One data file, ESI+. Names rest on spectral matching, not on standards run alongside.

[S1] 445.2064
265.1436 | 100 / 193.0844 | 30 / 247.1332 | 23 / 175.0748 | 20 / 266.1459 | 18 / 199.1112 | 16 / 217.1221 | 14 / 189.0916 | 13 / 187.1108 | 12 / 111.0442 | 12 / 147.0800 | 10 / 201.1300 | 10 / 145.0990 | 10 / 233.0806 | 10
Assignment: Level 3: C21H32O10 | [M+H]+ | CC(C=CC1(O)C2(C)COC1(C)CC(OC1OC(CO)C(O)C(O)C1O)C2)=CC(=O)O or isomer. Compound class: Lipids and lipid-like molecules / Prenol lipids. It comes off at 2.9 min.
Assigned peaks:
111.0442 = C6H7O2+
147.0800 = C10H11O+
175.0748 = C11H11O2+
187.1108 = C13H15O+
189.0916 = C12H13O2+
193.0844 = C11H13O3+
199.1112 = C14H15O+
201.1300 = C14H17O+
217.1221 = C14H17O2+
247.1332 = C15H19O3+
265.1436 = C15H21O4+

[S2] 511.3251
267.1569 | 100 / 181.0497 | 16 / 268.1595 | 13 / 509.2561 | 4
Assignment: Composition C26H48NaO8+; not identified further. Confidence 0.98. It comes off at 3.4 min.
Assigned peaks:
181.0497 = C9H9O4+

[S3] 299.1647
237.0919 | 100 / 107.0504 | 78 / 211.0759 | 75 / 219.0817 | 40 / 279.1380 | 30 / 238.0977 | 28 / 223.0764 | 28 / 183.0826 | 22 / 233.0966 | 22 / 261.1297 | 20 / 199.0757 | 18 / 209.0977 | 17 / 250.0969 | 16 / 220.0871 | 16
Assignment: Best ion formula, uncertain: C19H23O3+. Confidence 0.78. It comes off at 3.6 min.
Assigned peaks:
107.0504 = C7H7O+
183.0826 = C13H11O+
199.0757 = C13H11O2+
209.0977 = C15H13O+ loss of C4H10O2
211.0759 = C14H11O2+ loss of C5H12O
219.0817 = C16H11O+ loss of C3H12O2
233.0966 = C17H13O+ loss of C2H10O2
237.0919 = C16H13O2+ loss of C3H10O

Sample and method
Organism: Homo sapiens
Instrument: maXis
Study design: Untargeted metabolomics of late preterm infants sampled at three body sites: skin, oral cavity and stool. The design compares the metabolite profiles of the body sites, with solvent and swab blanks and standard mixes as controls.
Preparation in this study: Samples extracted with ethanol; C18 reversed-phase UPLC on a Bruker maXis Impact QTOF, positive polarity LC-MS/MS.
Clinical group: healthy late preterm infant
Material: skin swab
Method: C18 RP-UPLC maXis Impact positive mode
Repository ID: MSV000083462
